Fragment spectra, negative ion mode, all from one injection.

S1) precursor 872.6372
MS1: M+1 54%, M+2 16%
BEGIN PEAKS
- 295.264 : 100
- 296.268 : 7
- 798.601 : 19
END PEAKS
Lipid: PC 19:1_19:1 (C46H88NO8P, [M+CH3COO]-). Chain lengths come from the fragments; sn-positions and double-bond positions are open. It comes off at 15.9 min. CE 30.
Annotated peaks: 295.264 C19H35O2- | 798.601 C45H85NO8P- loss of C3H6O2

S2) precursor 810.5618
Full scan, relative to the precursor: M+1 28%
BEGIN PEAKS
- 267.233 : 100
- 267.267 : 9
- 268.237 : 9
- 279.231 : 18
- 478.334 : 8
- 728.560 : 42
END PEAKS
No confident match or formula. It comes off at 15.9 min. CE 30.

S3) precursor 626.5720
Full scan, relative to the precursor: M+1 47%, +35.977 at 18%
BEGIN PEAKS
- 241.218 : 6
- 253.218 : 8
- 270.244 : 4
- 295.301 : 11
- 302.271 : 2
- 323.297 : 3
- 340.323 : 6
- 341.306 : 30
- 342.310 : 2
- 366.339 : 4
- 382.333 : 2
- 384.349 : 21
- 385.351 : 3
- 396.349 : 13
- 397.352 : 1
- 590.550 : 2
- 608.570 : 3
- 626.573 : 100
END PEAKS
The ion is C38H76NO5-. Class: Sphingolipids. Confidence 1.00. It comes off at 15.9 min. CE 30.
Annotated peaks: 241.218 C15H29O2- | 253.218 C16H29O2- | 270.244 C16H32NO2- | 295.301 C20H39O- | 340.323 C21H42NO2- | 341.306 C21H41O3- | 382.333 C23H44NO3- | 384.349 C23H46NO3- | 396.349 C24H46NO3- | 590.550 C38H72NO3- loss of 2 H2O | 626.573 C38H76NO5- precursor

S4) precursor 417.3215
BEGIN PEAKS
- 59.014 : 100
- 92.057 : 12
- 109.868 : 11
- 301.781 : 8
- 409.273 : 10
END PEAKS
The ion is C23H45O6-. Confidence 0.91. It comes off at 16.0 min. CE 30.
Annotated peaks: 59.014 C2H3O2-

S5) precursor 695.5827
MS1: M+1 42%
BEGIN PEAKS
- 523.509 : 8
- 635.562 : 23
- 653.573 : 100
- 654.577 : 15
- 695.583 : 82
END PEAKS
The ion is C42H79O7-. Confidence 0.99. It comes off at 16.0 min. CE 30.
Annotated peaks: 523.509 C34H67O3- loss of C8H12O4 | 635.562 C40H75O5- loss of C2H4O2 | 653.573 C40H77O6- loss of C2H2O | 695.583 C42H79O7- precursor

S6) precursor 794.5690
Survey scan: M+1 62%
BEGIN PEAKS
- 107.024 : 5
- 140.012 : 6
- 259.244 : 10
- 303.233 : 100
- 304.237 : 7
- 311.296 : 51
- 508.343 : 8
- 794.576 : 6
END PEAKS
phosphatidylethanolamine; PE 20:0_20:4; C45H82NO8P; [M-H]-. It comes off at 16.0 min. CE 30.
Annotated peaks: 140.012 C2H7NO4P- | 303.233 C20H31O2- | 311.296 C20H39O2- | 794.576 C45H81NO8P- precursor

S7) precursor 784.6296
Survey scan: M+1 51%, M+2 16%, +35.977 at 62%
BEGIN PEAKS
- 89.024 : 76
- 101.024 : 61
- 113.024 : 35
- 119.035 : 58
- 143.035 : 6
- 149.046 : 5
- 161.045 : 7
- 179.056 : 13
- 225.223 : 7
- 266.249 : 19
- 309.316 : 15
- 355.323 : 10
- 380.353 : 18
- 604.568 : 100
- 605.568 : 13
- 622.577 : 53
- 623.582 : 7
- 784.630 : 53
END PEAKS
[M-H]- of HexCer 39:1;O3, C45H87NO9. Confidence 0.92. It comes off at 16.1 min. CE 30.
Annotated peaks: 89.024 C3H5O3- | 101.024 C4H5O3- | 113.024 C5H5O3- | 119.035 C4H7O4- | 143.035 C6H7O4- | 149.046 C5H9O5- | 161.045 C6H9O5- | 179.056 C6H11O6- | 225.223 C15H29O- | 266.249 C17H32NO- | 309.316 C21H41O- | 380.353 C24H46NO2- | 604.568 C39H74NO3- loss of C6H12O6 | 605.568 C43H73O- loss of C2H13NO8 | 622.577 C39H76NO4- loss of C6H10O5 | 784.630 C45H86NO9- precursor

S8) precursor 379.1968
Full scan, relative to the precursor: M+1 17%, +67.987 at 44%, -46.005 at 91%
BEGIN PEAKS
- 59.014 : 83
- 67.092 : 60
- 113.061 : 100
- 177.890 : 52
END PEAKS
The ion is C17H31O9-. Confidence 0.94. It comes off at 16.1 min. CE 30.
Annotated peaks: 59.014 C2H3O2- | 113.061 C6H9O2-

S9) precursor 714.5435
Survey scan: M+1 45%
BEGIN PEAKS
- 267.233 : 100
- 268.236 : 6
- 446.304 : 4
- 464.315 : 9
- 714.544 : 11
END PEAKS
Ion C40H77NO7P-, likely [M-H]- of C40H78NO7P; structure open. Class: Glycerophospholipids. Confidence 0.99. It comes off at 16.1 min. CE 30.
Annotated peaks: 267.233 C17H31O2- | 446.304 C23H45NO5P- | 464.315 C23H47NO6P- | 714.544 C40H77NO7P- precursor

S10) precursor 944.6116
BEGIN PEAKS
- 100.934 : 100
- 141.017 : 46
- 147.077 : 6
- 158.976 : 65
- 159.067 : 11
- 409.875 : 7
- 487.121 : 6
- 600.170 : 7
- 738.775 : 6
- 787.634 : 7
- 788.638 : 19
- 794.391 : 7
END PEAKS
Unassigned. It comes off at 16.1 min. CE 30.

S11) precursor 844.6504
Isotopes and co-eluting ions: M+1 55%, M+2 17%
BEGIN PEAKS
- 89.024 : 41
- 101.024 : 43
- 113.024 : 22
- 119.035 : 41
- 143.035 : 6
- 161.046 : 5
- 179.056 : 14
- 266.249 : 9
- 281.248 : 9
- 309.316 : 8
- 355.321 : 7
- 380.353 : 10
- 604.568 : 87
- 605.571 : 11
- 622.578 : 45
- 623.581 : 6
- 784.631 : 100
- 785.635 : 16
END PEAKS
Ion C47H90NO11-, likely [M+CH3COO]- of C45H87NO9; structure open. Confidence 0.99. It comes off at 16.1 min. CE 30.
Annotated peaks: 89.024 C3H5O3- | 101.024 C4H5O3- | 113.024 C5H5O3- | 119.035 C4H7O4- | 143.035 C6H7O4- | 161.046 C6H9O5- | 179.056 C6H11O6- | 266.249 C17H32NO- | 281.248 C18H33O2- | 309.316 C21H41O- | 355.321 C22H43O3- | 380.353 C24H46NO2- | 604.568 C39H74NO3- | 622.578 C39H76NO4- | 784.631 C45H86NO9- loss of C2H4O2

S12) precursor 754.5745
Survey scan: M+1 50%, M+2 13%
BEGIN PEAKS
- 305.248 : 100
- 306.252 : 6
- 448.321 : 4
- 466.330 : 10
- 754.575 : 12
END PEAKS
Ion C43H81NO7P-, likely [M-H]- of C43H82NO7P; structure open. Class: Glycerophospholipids. Confidence 0.99. It comes off at 16.2 min. CE 30.
Annotated peaks: 305.248 C20H33O2- | 448.321 C23H47NO5P- | 466.330 C23H49NO6P- | 754.575 C43H81NO7P- precursor

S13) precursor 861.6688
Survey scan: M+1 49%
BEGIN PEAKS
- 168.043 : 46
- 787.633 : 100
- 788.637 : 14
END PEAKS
[M+CH3COO]- of SM 40:1;O3, C45H91N2O7P. Confidence 0.96. It comes off at 16.2 min. CE 30.
Annotated peaks: 168.043 C4H11NO4P- | 787.633 C44H88N2O7P- loss of C3H6O2

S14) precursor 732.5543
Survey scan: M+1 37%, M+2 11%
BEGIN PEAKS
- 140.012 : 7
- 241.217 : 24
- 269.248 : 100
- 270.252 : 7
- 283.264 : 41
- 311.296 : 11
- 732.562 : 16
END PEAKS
Lipid: PE 17:0_18:0 (C40H80NO8P, [M-H]-). It comes off at 16.3 min. CE 30.
Annotated peaks: 140.012 C2H7NO4P- | 241.217 C15H29O2- | 269.248 C17H33O2- | 283.264 C18H35O2- | 311.296 C20H39O2- | 732.562 C40H79NO8P- precursor

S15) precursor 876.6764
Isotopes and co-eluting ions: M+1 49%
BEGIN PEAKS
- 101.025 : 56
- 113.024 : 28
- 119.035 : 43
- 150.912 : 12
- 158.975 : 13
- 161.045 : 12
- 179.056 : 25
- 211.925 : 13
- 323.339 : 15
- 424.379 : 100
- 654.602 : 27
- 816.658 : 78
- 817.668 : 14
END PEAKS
Ion C48H94NO12-, likely [M+CH3COO]- of C46H91NO10; structure open. Confidence 0.96. It comes off at 16.3 min. CE 30.
Annotated peaks: 101.025 C4H5O3- | 113.024 C5H5O3- | 119.035 C4H7O4- | 161.045 C6H9O5- | 179.056 C6H11O6- | 424.379 C26H50NO3- | 654.602 C40H80NO5- | 816.658 C46H90NO10- loss of C2H4O2

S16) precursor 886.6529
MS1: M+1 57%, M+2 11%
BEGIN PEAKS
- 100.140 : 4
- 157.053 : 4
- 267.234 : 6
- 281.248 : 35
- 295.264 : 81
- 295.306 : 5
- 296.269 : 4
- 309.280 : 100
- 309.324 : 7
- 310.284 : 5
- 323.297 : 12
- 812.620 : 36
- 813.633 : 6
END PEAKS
PC 19:1_20:1, C47H90NO8P, [M+CH3COO]-; phosphatidylcholine by its class-specific fragments. Double-bond positions are not determined. It comes off at 16.3 min. CE 30.
Annotated peaks: 281.248 C18H33O2- | 295.264 C19H35O2- | 309.280 C20H37O2- | 812.620 C46H87NO8P- loss of C3H6O2

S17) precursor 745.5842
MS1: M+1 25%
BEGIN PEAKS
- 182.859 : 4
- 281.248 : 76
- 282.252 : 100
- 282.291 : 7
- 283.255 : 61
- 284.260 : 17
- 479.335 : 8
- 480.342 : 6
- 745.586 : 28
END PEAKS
Unassigned. It comes off at 16.4 min. CE 30.

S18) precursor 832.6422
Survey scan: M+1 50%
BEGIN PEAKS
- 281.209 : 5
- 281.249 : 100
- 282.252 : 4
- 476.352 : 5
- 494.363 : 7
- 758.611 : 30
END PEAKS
Ion C46H91NO9P-, likely [M+CH3COO]- of C44H88NO7P; structure open. Class: Glycerophospholipids. Confidence 0.95. It comes off at 16.4 min. CE 30.
Annotated peaks: 281.249 C18H33O2- | 476.352 C25H51NO5P- | 494.363 C25H53NO6P-

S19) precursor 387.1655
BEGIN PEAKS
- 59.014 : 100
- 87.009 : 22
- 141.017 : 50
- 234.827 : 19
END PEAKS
The ion is C18H27O9-. Confidence 0.91. It comes off at 16.4 min. CE 30.
Annotated peaks: 59.014 C2H3O2- | 87.009 C3H3O3-

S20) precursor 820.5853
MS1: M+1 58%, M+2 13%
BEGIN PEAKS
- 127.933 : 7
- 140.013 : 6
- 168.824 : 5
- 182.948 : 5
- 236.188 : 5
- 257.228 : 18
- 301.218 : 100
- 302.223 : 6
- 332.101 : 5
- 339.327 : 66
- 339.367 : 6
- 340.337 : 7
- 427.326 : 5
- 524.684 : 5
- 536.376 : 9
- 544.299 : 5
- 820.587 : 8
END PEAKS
Head-group and chain ions give phosphatidylethanolamine: PE 20:5_22:0, C47H84NO8P, [M-H]-. It comes off at 16.5 min. CE 30.
Annotated peaks: 236.188 C11H26NO4- | 257.228 C19H29- | 301.218 C20H29O2- | 339.327 C22H43O2- | 820.587 C47H83NO8P- precursor

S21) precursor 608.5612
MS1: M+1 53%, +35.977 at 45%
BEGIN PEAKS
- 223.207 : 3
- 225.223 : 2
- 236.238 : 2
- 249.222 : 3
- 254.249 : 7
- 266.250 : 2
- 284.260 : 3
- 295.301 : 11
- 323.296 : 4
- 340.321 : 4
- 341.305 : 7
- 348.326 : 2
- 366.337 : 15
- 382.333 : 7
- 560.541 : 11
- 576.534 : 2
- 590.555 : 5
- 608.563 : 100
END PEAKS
The ion is C38H74NO4-. Confidence 1.00. It comes off at 16.5 min. CE 30.
Annotated peaks: 223.207 C15H27O- | 225.223 C15H29O- | 236.238 C16H30N- | 249.222 C17H29O- | 254.249 C16H32NO- | 266.250 C17H32NO- | 284.260 C17H34NO2- | 295.301 C20H39O- | 323.296 C21H39O2- | 340.321 C21H42NO2- | 366.337 C23H44NO2- | 382.333 C23H44NO3- | 560.541 C37H70NO2- loss of CH4O2 | 608.563 C38H74NO4- precursor

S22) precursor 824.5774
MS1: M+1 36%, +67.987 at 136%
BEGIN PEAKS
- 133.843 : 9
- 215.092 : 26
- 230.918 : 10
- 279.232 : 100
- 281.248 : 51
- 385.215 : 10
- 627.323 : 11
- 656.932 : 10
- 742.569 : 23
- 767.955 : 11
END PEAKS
Not annotated. It comes off at 16.5 min. CE 30.

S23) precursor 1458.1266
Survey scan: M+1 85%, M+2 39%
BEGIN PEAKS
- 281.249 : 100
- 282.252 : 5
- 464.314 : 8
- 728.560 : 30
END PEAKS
The ion is C82H159N2O14P2-. Class: Glycerophospholipids. This ion alone may not settle the call. Confidence 0.91. It comes off at 16.6 min. CE 30.
Annotated peaks: 281.249 C18H33O2- | 464.314 C23H47NO6P-

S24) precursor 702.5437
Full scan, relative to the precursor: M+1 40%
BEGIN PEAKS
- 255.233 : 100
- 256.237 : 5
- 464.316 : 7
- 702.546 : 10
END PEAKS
Ion C39H77NO7P-, likely [M-H]- of C39H78NO7P; structure open. Class: Glycerophospholipids. Confidence 0.97. It comes off at 16.6 min. CE 30.
Annotated peaks: 255.233 C16H31O2- | 464.316 C23H47NO6P- | 702.546 C39H77NO7P- precursor

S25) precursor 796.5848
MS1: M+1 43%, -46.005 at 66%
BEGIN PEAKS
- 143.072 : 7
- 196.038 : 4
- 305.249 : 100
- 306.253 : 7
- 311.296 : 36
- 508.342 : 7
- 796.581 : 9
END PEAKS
PE 20:0_20:3, C45H84NO8P, [M-H]-; phosphatidylethanolamine by its class-specific fragments. It comes off at 16.6 min. CE 30.
Annotated peaks: 143.072 C7H11O3- | 196.038 C5H11NO5P- | 305.249 C20H33O2- | 311.296 C20H39O2- | 508.342 C25H51NO7P- | 796.581 C45H83NO8P- precursor

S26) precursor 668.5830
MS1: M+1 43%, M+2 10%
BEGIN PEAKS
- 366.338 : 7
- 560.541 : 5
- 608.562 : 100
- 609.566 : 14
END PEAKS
The ion is C40H78NO6-. Confidence 1.00. It comes off at 16.6 min. CE 30.
Annotated peaks: 366.338 C23H44NO2- | 560.541 C37H70NO2- loss of C3H8O4 | 608.562 C38H74NO4- loss of C2H4O2

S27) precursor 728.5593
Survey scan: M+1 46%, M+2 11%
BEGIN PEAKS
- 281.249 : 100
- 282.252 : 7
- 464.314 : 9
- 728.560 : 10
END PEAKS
Ion C41H79NO7P-, likely [M-H]- of C41H80NO7P; structure open. Class: Glycerophospholipids. Confidence 0.99. It comes off at 16.7 min. CE 30.
Annotated peaks: 281.249 C18H33O2- | 464.314 C23H47NO6P- | 728.560 C41H79NO7P- precursor

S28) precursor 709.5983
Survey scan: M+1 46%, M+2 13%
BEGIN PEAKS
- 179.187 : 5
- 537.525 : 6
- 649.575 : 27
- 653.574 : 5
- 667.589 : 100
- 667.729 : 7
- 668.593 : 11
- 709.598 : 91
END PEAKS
The ion is C43H81O7-. Confidence 0.98. It comes off at 16.7 min. CE 30.
Annotated peaks: 537.525 C35H69O3- loss of C8H12O4 | 653.574 C40H77O6- loss of C3H4O | 667.589 C41H79O6- loss of C2H2O | 709.598 C43H81O7- precursor

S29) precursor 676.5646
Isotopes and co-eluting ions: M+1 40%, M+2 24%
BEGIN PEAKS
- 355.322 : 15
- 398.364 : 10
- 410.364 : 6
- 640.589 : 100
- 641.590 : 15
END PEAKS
[M+Cl]- of Cer 39:0;O4, C39H79NO5. Confidence 0.92. It comes off at 16.7 min. CE 30.
Annotated peaks: 355.322 C22H43O3- | 398.364 C24H48NO3- | 640.589 C39H78NO5- loss of HCl

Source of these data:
Species: Caenorhabditis elegans
Mass spectrometer: Thermo Orbitrap ID-X Tribrid
Method: negative mode lipidomics, C18
Medium: NGM plates with OP50, 51 mM NaCl
Time: day 1 adult
Material: whole worms (day 1 adults)
Genotype: osm-8(dr170) mutant
This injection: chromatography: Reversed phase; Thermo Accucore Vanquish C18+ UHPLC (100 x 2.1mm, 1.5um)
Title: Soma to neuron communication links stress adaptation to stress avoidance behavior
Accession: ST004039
